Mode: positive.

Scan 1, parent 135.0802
strong (>30%): 107.0855 [C8H11+ loss of CO]
medium (5-30%): 91.0542 [C7H7+ loss of C2H4O] 135.0810 [C9H11O+ (precursor)] 79.0543 [C6H7+ loss of C3H4O] 93.0699 [C7H9+ loss of C2H2O] 105.0710 [C8H9+ loss of CH2O] 108.0899 109.0658 [C7H9O+ loss of C2H2]
weak (<5%): 95.0613 109.0770 118.0664 93.0452 73.0654 81.0705
Result: Composition C9H11O+; not identified further. Likely class: Benzene and substituted derivatives. Possibly formed in the source. Eluted at 4.9 min.

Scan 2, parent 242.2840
strong (>30%): 242.2840 [C16H36N+ (precursor)] 57.0704 [C4H9+ loss of C12H27N] 71.0858 [C5H11+ loss of C11H25N]
medium (5-30%): 85.1013 [C6H13+ loss of C10H23N] 95.0864
weak (<5%): 109.1017 83.0860 [C6H11+ loss of C10H25N] 81.0706 107.0860 69.0705 [C5H9+ loss of C11H27N] 91.0549 189.1652 67.0549 97.1019 72.0895 119.0864 123.1174 95.0493 131.9760 187.1503 58.0740 173.1337 113.9650 121.1021 151.1502 161.1338 133.1025 114.0337 105.0703 232.1252 171.8570 119.8916 71.0499 68.8834
Result: Composition C16H36N+; not identified further. Likely class: Organonitrogen compounds. Eluted at 4.9 min.

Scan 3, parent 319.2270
strong (>30%): 165.0910 [C10H13O2+ loss of C10H18O] 81.0700 [C6H9+] 273.2207 [C19H29O+ loss of CH2O2] 60.0448 139.1120 [C9H15O+ loss of C11H16O2] 121.1012 [C9H13+ loss of C11H18O3] 123.1169 [C9H15+ loss of C11H16O3]
medium (5-30%): 107.0855 [C8H11+] 95.0855 [C7H11+] 93.0698 [C7H9+] 133.1013 [C10H13+ loss of C10H18O3] 147.1169 [C11H15+ loss of C9H16O3] 149.1327 [C11H17+ loss of C9H14O3] 255.2099 [C19H27+ loss of CH2O2 + H2O] 109.1012 [C8H13+] 125.0963 [C8H13O+ loss of C12H18O2] 135.1170 [C10H15+ loss of C10H16O3] 151.1120 [C10H15O+ loss of C10H16O2] 67.0545 [C5H7+] 301.2150 [C20H29O2+ loss of H2O] 105.0712 215.1792 [C16H23+ loss of C4H8O3] 274.2243 199.1485 [C15H19+ loss of C5H12O3] 193.1224 [C12H17O2+ loss of C8H14O] 84.0445 165.1273 [C11H17O+ loss of C9H14O2] 119.0855 [C9H11+] 159.1168 [C12H15+ loss of C8H16O3] 179.1069 [C11H15O2+ loss of C9H16O] 173.1350 91.0542 [C7H7+] 243.2111 [C18H27+ loss of C2H4O3] 131.0859 [C10H11+ loss of C10H20O3] 145.1012 [C11H13+ loss of C9H18O3] 69.0707 [C5H9+]
Result: Composition C20H31O3+; not identified further. Eluted at 4.9 min.
Possible structures (probability): Isosteviol, CC12CCC3C(CCC4C(C)(C(=O)O)CCCC34C)(CC1=O)C2 as [M+H]+ (11%) | Steviol, C=C1CC23CCC4C(C)(C(=O)O)CCCC4(C)C2CCC1(O)C3 as [M+H]+ (10%) | C=C1CCC2C(C)(C(=O)O)CCCC2(C)C1CCC(=CCO)CO as [M+H-H2O]+ (9%) | C=C1CCC2C(C)(C(=O)O)CCCC2(C)C1CCC1=CCOC1 as [M+H]+ (4%) | CC1(C=CO)CCC2C(=CCC3C(C)(C(=O)O)CCCC23C)C1 as [M+H]+ (3%) | not listed (63%)

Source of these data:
Organism: Mus musculus
Instrument: Q-Exactive
Preparation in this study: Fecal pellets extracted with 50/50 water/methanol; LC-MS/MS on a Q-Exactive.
Run details: extract: 50/50 water/methanol; cage: 4; time: collection 11; treatment: room air control; material: feces; setting: On counter; genotype: LDLR knockout; dose: 8 weeks; medium: high-fat diet; latitude and longitude as deposited: 32.84 N, 117.26 W
Study: Mouse Fecal Metabolites
